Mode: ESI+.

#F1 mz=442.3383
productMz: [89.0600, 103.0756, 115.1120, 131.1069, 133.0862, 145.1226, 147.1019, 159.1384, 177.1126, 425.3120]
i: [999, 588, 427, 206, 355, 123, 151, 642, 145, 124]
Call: Ion C21H48NO8+, likely [M+NH4]+ of C21H44O8; structure open. Likely class: Organooxygen compounds. (p = 0.97). It comes off at 8.0 min.
Assigned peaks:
89.0600 C4H9O2+
103.0756 C5H11O2+
115.1120 C7H15O+
131.1069 C7H15O2+
133.0862 C6H13O3+
145.1226 C8H17O2+
147.1019 C7H15O3+
159.1384 C9H19O2+
177.1126 C8H17O4+
425.3120 C21H45O8+ (NH3 lost)

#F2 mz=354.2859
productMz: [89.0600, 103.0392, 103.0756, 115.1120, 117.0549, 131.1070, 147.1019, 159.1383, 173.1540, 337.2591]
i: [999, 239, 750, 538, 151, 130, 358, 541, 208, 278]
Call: Ion C17H40NO6+, likely [M+NH4]+ of C17H36O6; structure open. (p = 0.95). It comes off at 8.1 min.
Assigned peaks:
89.0600 C4H9O2+
103.0392 C4H7O3+
103.0756 C5H11O2+
115.1120 C7H15O+
117.0549 C5H9O3+
131.1070 C7H15O2+
147.1019 C7H15O3+
159.1383 C9H19O2+
173.1540 C10H21O2+
337.2591 C17H37O6+ (NH3 lost)

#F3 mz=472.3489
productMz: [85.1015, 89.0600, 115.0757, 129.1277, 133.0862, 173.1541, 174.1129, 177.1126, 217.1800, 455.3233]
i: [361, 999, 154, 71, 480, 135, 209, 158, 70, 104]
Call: Ion formula C22H50NO9+; adduct and structure open. Likely class: Organooxygen compounds. (p = 0.99). It comes off at 8.1 min.
Assigned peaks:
85.1015 C6H13+
89.0600 C4H9O2+
115.0757 C6H11O2+
129.1277 C8H17O+
133.0862 C6H13O3+
173.1541 C10H21O2+
174.1129 C8H16NO3+
177.1126 C8H17O4+
217.1800 C12H25O3+
455.3233 C22H47O9+ (NH3 lost)

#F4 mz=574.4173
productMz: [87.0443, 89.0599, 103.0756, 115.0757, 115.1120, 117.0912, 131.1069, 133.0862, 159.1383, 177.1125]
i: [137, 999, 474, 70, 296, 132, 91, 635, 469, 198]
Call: Ion C27H60NO11+, likely [M+NH4]+ of C27H56O11; structure open. Likely class: Organooxygen compounds. (p = 0.98). It comes off at 8.1 min.
Assigned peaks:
87.0443 C4H7O2+
89.0599 C4H9O2+
103.0756 C5H11O2+
115.0757 C6H11O2+
115.1120 C7H15O+
117.0912 C6H13O2+
131.1069 C7H15O2+
133.0862 C6H13O3+
159.1383 C9H19O2+
177.1125 C8H17O4+

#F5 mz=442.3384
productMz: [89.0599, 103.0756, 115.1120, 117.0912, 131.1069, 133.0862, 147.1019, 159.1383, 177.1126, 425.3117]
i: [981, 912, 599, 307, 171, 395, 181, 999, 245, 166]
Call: Ion C21H48NO8+, likely [M+NH4]+ of C21H44O8; structure open. (p = 0.96). It comes off at 8.2 min.
Assigned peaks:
89.0599 C4H9O2+
103.0756 C5H11O2+
115.1120 C7H15O+
117.0912 C6H13O2+
131.1069 C7H15O2+
133.0862 C6H13O3+
147.1019 C7H15O3+
159.1383 C9H19O2+
177.1126 C8H17O4+
425.3117 C21H45O8+ (NH3 lost)

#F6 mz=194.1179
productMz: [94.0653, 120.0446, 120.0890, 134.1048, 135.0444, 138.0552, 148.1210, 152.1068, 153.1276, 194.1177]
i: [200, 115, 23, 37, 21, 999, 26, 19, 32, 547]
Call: Ion C11H16NO2+, likely [M+H]+ of C11H15NO2; structure open. (p = 0.97). It comes off at 8.2 min.
Assigned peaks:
94.0653 C6H8N+
120.0446 C7H6NO+ (C4H10O lost)
138.0552 C7H8NO2+ (C4H8 lost)
194.1177 precursor
Ranked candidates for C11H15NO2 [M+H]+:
Butyl 4-aminobenzoate, CCCCOC(=O)c1ccc(N)cc1, p=0.42
4-(Butylamino)benzoic acid, CCCCNc1ccc(C(=O)O)cc1, p=0.11
something else, p=0.47

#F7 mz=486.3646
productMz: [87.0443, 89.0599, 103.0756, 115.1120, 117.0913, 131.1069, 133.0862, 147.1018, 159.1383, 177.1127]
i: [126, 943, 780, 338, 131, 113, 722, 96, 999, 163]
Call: Ion C23H52NO9+, likely [M+NH4]+ of C23H48O9; structure open. Likely class: Organooxygen compounds. (p = 0.98). It comes off at 8.2 min.
Assigned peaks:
87.0443 C4H7O2+
89.0599 C4H9O2+
103.0756 C5H11O2+
115.1120 C7H15O+
117.0913 C6H13O2+
131.1069 C7H15O2+
133.0862 C6H13O3+
147.1018 C7H15O3+
159.1383 C9H19O2+
177.1127 C8H17O4+

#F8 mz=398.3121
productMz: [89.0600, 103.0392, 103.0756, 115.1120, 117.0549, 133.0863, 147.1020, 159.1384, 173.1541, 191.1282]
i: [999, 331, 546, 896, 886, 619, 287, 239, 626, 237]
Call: Ion C19H44NO7+, likely [M+NH4]+ of C19H40O7; structure open. Likely class: Organooxygen compounds. (p = 0.96). It comes off at 8.2 min.
Assigned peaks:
89.0600 C4H9O2+
103.0392 C4H7O3+
103.0756 C5H11O2+
115.1120 C7H15O+
117.0549 C5H9O3+
133.0863 C6H13O3+
147.1020 C7H15O3+
159.1384 C9H19O2+
173.1541 C10H21O2+
191.1282 C9H19O4+

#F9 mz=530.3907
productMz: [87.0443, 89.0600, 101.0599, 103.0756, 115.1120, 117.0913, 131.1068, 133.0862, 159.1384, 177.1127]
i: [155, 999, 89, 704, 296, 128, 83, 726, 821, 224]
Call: Ion C25H56NO10+, likely [M+NH4]+ of C25H52O10; structure open. Likely class: Organooxygen compounds. (p = 0.93). It comes off at 8.2 min.
Assigned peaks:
87.0443 C4H7O2+
89.0600 C4H9O2+
101.0599 C5H9O2+
103.0756 C5H11O2+
115.1120 C7H15O+
117.0913 C6H13O2+
131.1068 C7H15O2+
133.0862 C6H13O3+
159.1384 C9H19O2+
177.1127 C8H17O4+

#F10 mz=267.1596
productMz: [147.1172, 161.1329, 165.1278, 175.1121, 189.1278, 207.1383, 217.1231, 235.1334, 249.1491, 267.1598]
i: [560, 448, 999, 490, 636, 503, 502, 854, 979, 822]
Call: Ion formula C15H23O4+; adduct and structure open. (p = 1.00). It comes off at 8.2 min.
Assigned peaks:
147.1172 C11H15+
161.1329 C12H17+
165.1278 C11H17O+
175.1121 C12H15O+ (C3H8O3 lost)
189.1278 C13H17O+ (C2H6O3 lost)
207.1383 C13H19O2+ (C2H4O2 lost)
217.1231 C14H17O2+ (CH6O2 lost)
235.1334 C14H19O3+ (CH4O lost)
249.1491 C15H21O3+ (H2O lost)
267.1598 precursor

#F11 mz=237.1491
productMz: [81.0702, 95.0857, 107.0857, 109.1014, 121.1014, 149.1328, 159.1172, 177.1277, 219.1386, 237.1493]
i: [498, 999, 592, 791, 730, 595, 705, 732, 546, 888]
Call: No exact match. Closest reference: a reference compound, CC1=C(CCC(C)CC(=O)O)C2(C)CCCC(C)(C)C2C(=O)C1 ([M+H]+ 321.2424), shifted by -84.0939 (-C6H12). That gives C14H20O3 ([M+H]+). The formula is firmer than the structure. It comes off at 8.3 min.
Assigned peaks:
81.0702 C6H9+
95.0857 C7H11+
107.0857 C8H11+
109.1014 C8H13+
121.1014 C9H13+
149.1328 C11H17+ (C3H4O3 lost)
159.1172 C12H15+ (C2H6O3 lost)
177.1277 C12H17O+ (C2H4O2 lost)
219.1386 C14H19O2+ (H2O lost)
237.1493 precursor

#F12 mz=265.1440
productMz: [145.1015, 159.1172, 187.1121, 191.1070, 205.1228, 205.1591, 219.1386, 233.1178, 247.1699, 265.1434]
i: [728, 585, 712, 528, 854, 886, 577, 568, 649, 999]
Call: Ion formula C15H21O4+; adduct and structure open. (p = 1.00). It comes off at 8.3 min.
Assigned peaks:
145.1015 C11H13+
159.1172 C12H15+
187.1121 C13H15O+ (C2H6O3 lost)
191.1070 C12H15O2+ (C3H6O2 lost)
205.1228 C13H17O2+ (C2H4O2 lost)
219.1386 C14H19O2+ (CH2O2 lost)
233.1178 C14H17O3+ (CH4O lost)
265.1434 precursor

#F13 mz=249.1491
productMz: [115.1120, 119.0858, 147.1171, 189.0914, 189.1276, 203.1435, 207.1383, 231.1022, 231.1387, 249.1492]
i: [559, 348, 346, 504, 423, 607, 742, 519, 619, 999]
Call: Ion formula C15H21O3+; adduct and structure open. (p = 1.00). It comes off at 8.3 min.
Assigned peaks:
115.1120 C7H15O+
119.0858 C9H11+
147.1171 C11H15+
189.0914 C12H13O2+ (C3H8O lost)
189.1276 C13H17O+ (C2H4O2 lost)
203.1435 C14H19O+ (CH2O2 lost)
207.1383 C13H19O2+ (C2H2O lost)
231.1387 C15H19O2+ (H2O lost)
249.1492 precursor

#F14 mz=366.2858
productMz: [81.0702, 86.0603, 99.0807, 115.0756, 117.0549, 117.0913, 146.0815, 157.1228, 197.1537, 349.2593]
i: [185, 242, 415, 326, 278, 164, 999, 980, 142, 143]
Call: Ion formula C18H40NO6+; adduct and structure open. (p = 0.93). It comes off at 8.3 min.
Assigned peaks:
81.0702 C6H9+
99.0807 C6H11O+
115.0756 C6H11O2+
117.0549 C5H9O3+
117.0913 C6H13O2+
157.1228 C9H17O2+
197.1537 C12H21O2+
349.2593 C18H37O6+ (NH3 lost)

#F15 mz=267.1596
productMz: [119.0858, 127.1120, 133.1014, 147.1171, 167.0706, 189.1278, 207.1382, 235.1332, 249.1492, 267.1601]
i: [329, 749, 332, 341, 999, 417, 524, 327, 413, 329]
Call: Ion formula C15H23O4+; adduct and structure open. (p = 1.00). It comes off at 8.3 min.
Assigned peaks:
119.0858 C9H11+
127.1120 C8H15O+
133.1014 C10H13+
147.1171 C11H15+
167.0706 C9H11O3+
189.1278 C13H17O+ (C2H6O3 lost)
207.1382 C13H19O2+ (C2H4O2 lost)
235.1332 C14H19O3+ (CH4O lost)
249.1492 C15H21O3+ (H2O lost)
267.1601 precursor

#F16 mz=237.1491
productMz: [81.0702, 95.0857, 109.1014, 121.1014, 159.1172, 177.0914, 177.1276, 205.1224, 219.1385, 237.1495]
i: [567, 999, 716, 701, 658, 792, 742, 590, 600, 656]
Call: Ion formula C14H21O3+; adduct and structure open. (p = 1.00). It comes off at 8.4 min.
Assigned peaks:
81.0702 C6H9+
95.0857 C7H11+
109.1014 C8H13+
121.1014 C9H13+
159.1172 C12H15+ (C2H6O3 lost)
177.0914 C11H13O2+ (C3H8O lost)
177.1276 C12H17O+ (C2H4O2 lost)
205.1224 C13H17O2+ (CH4O lost)
219.1385 C14H19O2+ (H2O lost)
237.1495 precursor

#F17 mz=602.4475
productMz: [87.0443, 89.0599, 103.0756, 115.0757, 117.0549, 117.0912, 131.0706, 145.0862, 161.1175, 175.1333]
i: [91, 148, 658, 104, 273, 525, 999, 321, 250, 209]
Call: Ion C29H64NO11+, likely [M+NH4]+ of C29H60O11; structure open. (p = 0.95). It comes off at 8.4 min.
Assigned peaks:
87.0443 C4H7O2+
89.0599 C4H9O2+
103.0756 C5H11O2+
115.0757 C6H11O2+
117.0549 C5H9O3+
117.0912 C6H13O2+
131.0706 C6H11O3+
145.0862 C7H13O3+
161.1175 C8H17O3+
175.1333 C9H19O3+

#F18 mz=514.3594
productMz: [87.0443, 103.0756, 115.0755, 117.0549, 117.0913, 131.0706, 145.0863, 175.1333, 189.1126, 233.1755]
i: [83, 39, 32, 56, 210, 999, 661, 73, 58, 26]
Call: Ion C24H52NO10+, likely [M+NH4]+ of C24H48O10; structure open. Likely class: Organooxygen compounds. (p = 0.93). It comes off at 8.4 min.
Assigned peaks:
87.0443 C4H7O2+
117.0549 C5H9O3+
117.0913 C6H13O2+
131.0706 C6H11O3+
145.0863 C7H13O3+
175.1333 C9H19O3+
189.1126 C9H17O4+
Ranked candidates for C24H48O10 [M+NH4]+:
CC(O)COC(C)COC(C)COC(C)COC(C)COC(C)COC(C)COC(C)C(=O)O (in silico), p=0.13
CC(O)COC(C)COC(C)COC(C)COC(C)COC(C)COC(C)COCCC(=O)O, p=0.10
CC(O)COC(C)COC(C)COC(C)C(=O)OC(C)COC(C)COC(C)COC(C)CO, p=0.04
something else, p=0.73

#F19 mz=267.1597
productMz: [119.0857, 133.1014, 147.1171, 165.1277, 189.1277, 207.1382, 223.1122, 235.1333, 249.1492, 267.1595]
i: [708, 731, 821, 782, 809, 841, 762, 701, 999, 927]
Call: Ion formula C15H23O4+; adduct and structure open. (p = 1.00). It comes off at 8.5 min.
Assigned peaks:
119.0857 C9H11+
133.1014 C10H13+
147.1171 C11H15+
165.1277 C11H17O+
189.1277 C13H17O+ (C2H6O3 lost)
207.1382 C13H19O2+ (C2H4O2 lost)
235.1333 C14H19O3+ (CH4O lost)
249.1492 C15H21O3+ (H2O lost)
267.1595 precursor

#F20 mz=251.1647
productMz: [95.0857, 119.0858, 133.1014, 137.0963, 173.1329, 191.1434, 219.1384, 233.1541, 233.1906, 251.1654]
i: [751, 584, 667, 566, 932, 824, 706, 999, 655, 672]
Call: Ion formula C15H23O3+; adduct and structure open. (p = 1.00). It comes off at 8.6 min.
Assigned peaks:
95.0857 C7H11+
119.0858 C9H11+
133.1014 C10H13+
137.0963 C9H13O+
173.1329 C13H17+ (C2H6O3 lost)
191.1434 C13H19O+ (C2H4O2 lost)
219.1384 C14H19O2+ (CH4O lost)
233.1541 C15H21O2+ (H2O lost)
251.1654 precursor

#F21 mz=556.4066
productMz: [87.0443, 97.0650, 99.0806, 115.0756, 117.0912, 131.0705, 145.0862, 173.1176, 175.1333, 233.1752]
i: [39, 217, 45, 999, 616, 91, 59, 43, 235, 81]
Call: Ion C27H58NO10+, likely [M+NH4]+ of C27H54O10; structure open. (p = 0.97). It comes off at 8.7 min.
Assigned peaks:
97.0650 C6H9O+
99.0806 C6H11O+
115.0756 C6H11O2+
117.0912 C6H13O2+
131.0705 C6H11O3+
145.0862 C7H13O3+
173.1176 C9H17O3+
175.1333 C9H19O3+
233.1752 C12H25O4+

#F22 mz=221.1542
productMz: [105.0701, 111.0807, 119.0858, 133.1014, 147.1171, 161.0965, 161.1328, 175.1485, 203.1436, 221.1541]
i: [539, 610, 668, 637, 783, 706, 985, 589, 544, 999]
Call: Ion formula C14H21O2+; adduct and structure open. (p = 1.00). It comes off at 8.7 min.
Assigned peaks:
105.0701 C8H9+
111.0807 C7H11O+
119.0858 C9H11+
133.1014 C10H13+ (C4H8O2 lost)
147.1171 C11H15+ (C3H6O2 lost)
161.0965 C11H13O+ (C3H8O lost)
161.1328 C12H17+ (C2H4O2 lost)
175.1485 C13H19+ (CH2O2 lost)
203.1436 C14H19O+ (H2O lost)
221.1541 precursor

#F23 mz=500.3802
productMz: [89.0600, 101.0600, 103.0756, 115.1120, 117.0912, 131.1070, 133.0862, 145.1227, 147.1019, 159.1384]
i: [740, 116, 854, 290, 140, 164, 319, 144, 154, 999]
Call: Ion C24H54NO9+, likely [M+NH4]+ of C24H50O9; structure open. (p = 0.97). It comes off at 8.8 min.
Assigned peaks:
89.0600 C4H9O2+
101.0600 C5H9O2+
103.0756 C5H11O2+
115.1120 C7H15O+
117.0912 C6H13O2+
131.1070 C7H15O2+
133.0862 C6H13O3+
145.1227 C8H17O2+
147.1019 C7H15O3+
159.1384 C9H19O2+

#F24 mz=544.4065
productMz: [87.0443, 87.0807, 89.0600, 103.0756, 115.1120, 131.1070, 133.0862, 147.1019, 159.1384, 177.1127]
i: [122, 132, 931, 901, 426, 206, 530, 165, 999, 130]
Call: Ion C26H58NO10+, likely [M+NH4]+ of C26H54O10; structure open. Likely class: Organooxygen compounds. (p = 0.99). It comes off at 8.8 min.
Assigned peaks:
87.0443 C4H7O2+
87.0807 C5H11O+
89.0600 C4H9O2+
103.0756 C5H11O2+
115.1120 C7H15O+
131.1070 C7H15O2+
133.0862 C6H13O3+
147.1019 C7H15O3+
159.1384 C9H19O2+
177.1127 C8H17O4+

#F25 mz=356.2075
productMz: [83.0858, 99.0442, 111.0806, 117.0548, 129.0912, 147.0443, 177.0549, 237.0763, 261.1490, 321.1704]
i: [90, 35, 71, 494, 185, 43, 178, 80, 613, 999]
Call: Ion C18H30NO6+, likely [M+NH4]+ of C18H26O6; structure open. (p = 0.99). It comes off at 8.8 min.
Assigned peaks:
83.0858 C6H11+
111.0806 C7H11O+
117.0548 C5H9O3+
129.0912 C7H13O2+
147.0443 C9H7O2+
177.0549 C10H9O3+
261.1490 C16H21O3+ (C2H9NO3 lost)
321.1704 C18H25O5+ (H2O + NH3 lost)

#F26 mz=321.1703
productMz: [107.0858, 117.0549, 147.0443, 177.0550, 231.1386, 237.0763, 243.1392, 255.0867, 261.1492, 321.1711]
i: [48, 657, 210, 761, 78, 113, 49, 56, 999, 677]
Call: Ion formula C18H25O5+; adduct and structure open. (p = 0.99). It comes off at 8.8 min.
Assigned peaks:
107.0858 C8H11+
117.0549 C5H9O3+
147.0443 C9H7O2+
177.0550 C10H9O3+
231.1386 C15H19O2+ (C3H6O3 lost)
237.0763 C12H13O5+ (C6H12 lost)
243.1392 C16H19O2+ (C2H6O3 lost)
261.1492 C16H21O3+ (C2H4O2 lost)
321.1711 precursor

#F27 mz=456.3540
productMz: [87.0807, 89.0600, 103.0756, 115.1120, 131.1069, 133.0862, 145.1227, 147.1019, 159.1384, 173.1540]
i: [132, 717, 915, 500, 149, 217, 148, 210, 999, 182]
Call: Ion C22H50NO8+, likely [M+NH4]+ of C22H46O8; structure open. (p = 0.94). It comes off at 8.8 min.
Assigned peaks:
87.0807 C5H11O+
89.0600 C4H9O2+
103.0756 C5H11O2+
115.1120 C7H15O+
131.1069 C7H15O2+
133.0862 C6H13O3+
145.1227 C8H17O2+
147.1019 C7H15O3+
159.1384 C9H19O2+
173.1540 C10H21O2+

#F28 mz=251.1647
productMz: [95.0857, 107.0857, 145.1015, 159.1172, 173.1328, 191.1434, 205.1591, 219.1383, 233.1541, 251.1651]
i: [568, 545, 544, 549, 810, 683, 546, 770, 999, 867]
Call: Ion C15H23O3+, likely [M+H]+ of C15H22O3; structure open. (p = 0.87). It comes off at 8.8 min.
Assigned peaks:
95.0857 C7H11+
107.0857 C8H11+
145.1015 C11H13+
159.1172 C12H15+ (C3H8O3 lost)
173.1328 C13H17+ (C2H6O3 lost)
191.1434 C13H19O+ (C2H4O2 lost)
205.1591 C14H21O+ (CH2O2 lost)
219.1383 C14H19O2+ (CH4O lost)
233.1541 C15H21O2+ (H2O lost)
251.1651 precursor

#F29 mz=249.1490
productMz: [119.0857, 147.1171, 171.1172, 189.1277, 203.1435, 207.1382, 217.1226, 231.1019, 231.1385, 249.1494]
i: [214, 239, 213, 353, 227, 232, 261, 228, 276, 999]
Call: Ion formula C15H21O3+; adduct and structure open. (p = 1.00). It comes off at 8.9 min.
Assigned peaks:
119.0857 C9H11+
147.1171 C11H15+
171.1172 C13H15+ (C2H6O3 lost)
189.1277 C13H17O+ (C2H4O2 lost)
203.1435 C14H19O+ (CH2O2 lost)
207.1382 C13H19O2+ (C2H2O lost)
217.1226 C14H17O2+ (CH4O lost)
231.1385 C15H19O2+ (H2O lost)
249.1494 precursor

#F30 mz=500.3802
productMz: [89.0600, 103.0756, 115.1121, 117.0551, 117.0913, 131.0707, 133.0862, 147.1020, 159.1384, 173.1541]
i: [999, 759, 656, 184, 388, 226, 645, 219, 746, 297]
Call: Ion C24H54NO9+, likely [M+NH4]+ of C24H50O9; structure open. Likely class: Organooxygen compounds. (p = 0.98). It comes off at 8.9 min.
Assigned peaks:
89.0600 C4H9O2+
103.0756 C5H11O2+
115.1121 C7H15O+
117.0551 C5H9O3+
117.0913 C6H13O2+
131.0707 C6H11O3+
133.0862 C6H13O3+
147.1020 C7H15O3+
159.1384 C9H19O2+
173.1541 C10H21O2+

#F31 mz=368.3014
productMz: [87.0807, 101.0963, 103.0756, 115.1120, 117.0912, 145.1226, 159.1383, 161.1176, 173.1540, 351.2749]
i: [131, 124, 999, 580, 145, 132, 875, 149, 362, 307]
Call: Ion C18H42NO6+, likely [M+NH4]+ of C18H38O6; structure open. Likely class: Organooxygen compounds. (p = 0.92). It comes off at 8.9 min.
Assigned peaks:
87.0807 C5H11O+
101.0963 C6H13O+
103.0756 C5H11O2+
115.1120 C7H15O+
117.0912 C6H13O2+
145.1226 C8H17O2+
159.1383 C9H19O2+
161.1176 C8H17O3+
173.1540 C10H21O2+
351.2749 C18H39O6+ (NH3 lost)

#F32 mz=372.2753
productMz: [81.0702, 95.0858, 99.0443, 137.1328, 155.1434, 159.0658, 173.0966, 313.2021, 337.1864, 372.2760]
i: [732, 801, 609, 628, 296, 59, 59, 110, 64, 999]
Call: Ion formula C20H38NO5+; adduct and structure open. (p = 0.99). It comes off at 8.9 min.
Assigned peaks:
81.0702 C6H9+
95.0858 C7H11+
99.0443 C5H7O2+
137.1328 C10H17+
155.1434 C10H19O+
159.0658 C7H11O4+
173.0966 C12H13O+
313.2021 C17H29O5+ (C3H9N lost)
372.2760 precursor

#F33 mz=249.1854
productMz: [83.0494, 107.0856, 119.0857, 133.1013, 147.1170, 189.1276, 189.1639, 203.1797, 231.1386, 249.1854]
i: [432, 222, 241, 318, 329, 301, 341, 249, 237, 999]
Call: Ion formula C16H25O2+; adduct and structure open. (p = 1.00). It comes off at 8.9 min.
Assigned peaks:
83.0494 C5H7O+
107.0856 C8H11+
119.0857 C9H11+
133.1013 C10H13+
147.1170 C11H15+
189.1276 C13H17O+ (C3H8O lost)
189.1639 C14H21+ (C2H4O2 lost)
203.1797 C15H23+ (CH2O2 lost)
249.1854 precursor

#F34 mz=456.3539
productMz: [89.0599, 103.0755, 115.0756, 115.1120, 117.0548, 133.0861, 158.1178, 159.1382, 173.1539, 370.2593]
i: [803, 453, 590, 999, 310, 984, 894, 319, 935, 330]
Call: Ion formula C22H50NO8+; adduct and structure open. Likely class: Organooxygen compounds. (p = 0.99). It comes off at 8.9 min.
Assigned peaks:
89.0599 C4H9O2+
103.0755 C5H11O2+
115.0756 C6H11O2+
115.1120 C7H15O+
117.0548 C5H9O3+
133.0861 C6H13O3+
158.1178 C8H16NO2+
159.1382 C9H19O2+
173.1539 C10H21O2+

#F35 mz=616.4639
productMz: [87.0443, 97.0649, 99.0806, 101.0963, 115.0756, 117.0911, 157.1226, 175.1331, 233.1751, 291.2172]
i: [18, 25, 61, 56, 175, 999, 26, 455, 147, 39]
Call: [M+NH4]+ of C30H62O11: PPG (10), CC(O)COC(C)COC(C)COC(C)COC(C)COC(C)COC(C)COC(C)COC(C)COC(C)CO, or an isomer much like it. (p = 0.95). It comes off at 8.9 min.
Assigned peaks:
99.0806 C6H11O+
101.0963 C6H13O+
115.0756 C6H11O2+
117.0911 C6H13O2+
175.1331 C9H19O3+
233.1751 C12H25O4+
Ranked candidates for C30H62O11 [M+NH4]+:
PPG (10), CC(O)COC(C)COC(C)COC(C)COC(C)COC(C)COC(C)COC(C)COC(C)COC(C)CO, p=0.48
CC(O)COC(C)COC(C)COC(C)COC(C)COCC(C)OCC(C)OCC(C)OCC(C)OCC(C)O, p=0.10
something else, p=0.42

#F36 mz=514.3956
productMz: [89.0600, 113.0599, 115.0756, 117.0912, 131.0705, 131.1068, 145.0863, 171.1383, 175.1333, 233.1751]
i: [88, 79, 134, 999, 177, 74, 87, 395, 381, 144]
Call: Ion C25H56NO9+, likely [M+NH4]+ of C25H52O9; structure open. Likely class: Organooxygen compounds. (p = 0.96). It comes off at 9.0 min.
Assigned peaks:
89.0600 C4H9O2+
113.0599 C6H9O2+
115.0756 C6H11O2+
117.0912 C6H13O2+
131.0705 C6H11O3+
131.1068 C7H15O2+
145.0863 C7H13O3+
171.1383 C10H19O2+
175.1333 C9H19O3+
233.1751 C12H25O4+

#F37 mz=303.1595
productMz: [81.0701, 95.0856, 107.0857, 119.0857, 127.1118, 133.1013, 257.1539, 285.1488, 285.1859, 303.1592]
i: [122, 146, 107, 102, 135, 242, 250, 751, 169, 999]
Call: Ion formula C18H23O4+; adduct and structure open. (p = 0.99). It comes off at 9.0 min.
Assigned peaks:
81.0701 C6H9+
95.0856 C7H11+
107.0857 C8H11+
119.0857 C9H11+
127.1118 C8H15O+
133.1013 C10H13+
257.1539 C17H21O2+ (CH2O2 lost)
285.1488 C18H21O3+ (H2O lost)
303.1592 precursor

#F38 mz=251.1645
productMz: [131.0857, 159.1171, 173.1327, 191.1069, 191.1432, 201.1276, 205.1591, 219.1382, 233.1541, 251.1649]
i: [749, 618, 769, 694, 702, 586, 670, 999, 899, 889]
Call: Ion C15H23O3+, likely [M+H]+ of C15H22O3; structure open. (p = 0.87). It comes off at 9.0 min.
Assigned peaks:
131.0857 C10H11+
159.1171 C12H15+ (C3H8O3 lost)
173.1327 C13H17+ (C2H6O3 lost)
191.1069 C12H15O2+ (C3H8O lost)
191.1432 C13H19O+ (C2H4O2 lost)
201.1276 C14H17O+ (CH6O2 lost)
205.1591 C14H21O+ (CH2O2 lost)
219.1382 C14H19O2+ (CH4O lost)
233.1541 C15H21O2+ (H2O lost)
251.1649 precursor

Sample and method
Source given for the study: environmental samples
Acquired on: Q Exactive
Study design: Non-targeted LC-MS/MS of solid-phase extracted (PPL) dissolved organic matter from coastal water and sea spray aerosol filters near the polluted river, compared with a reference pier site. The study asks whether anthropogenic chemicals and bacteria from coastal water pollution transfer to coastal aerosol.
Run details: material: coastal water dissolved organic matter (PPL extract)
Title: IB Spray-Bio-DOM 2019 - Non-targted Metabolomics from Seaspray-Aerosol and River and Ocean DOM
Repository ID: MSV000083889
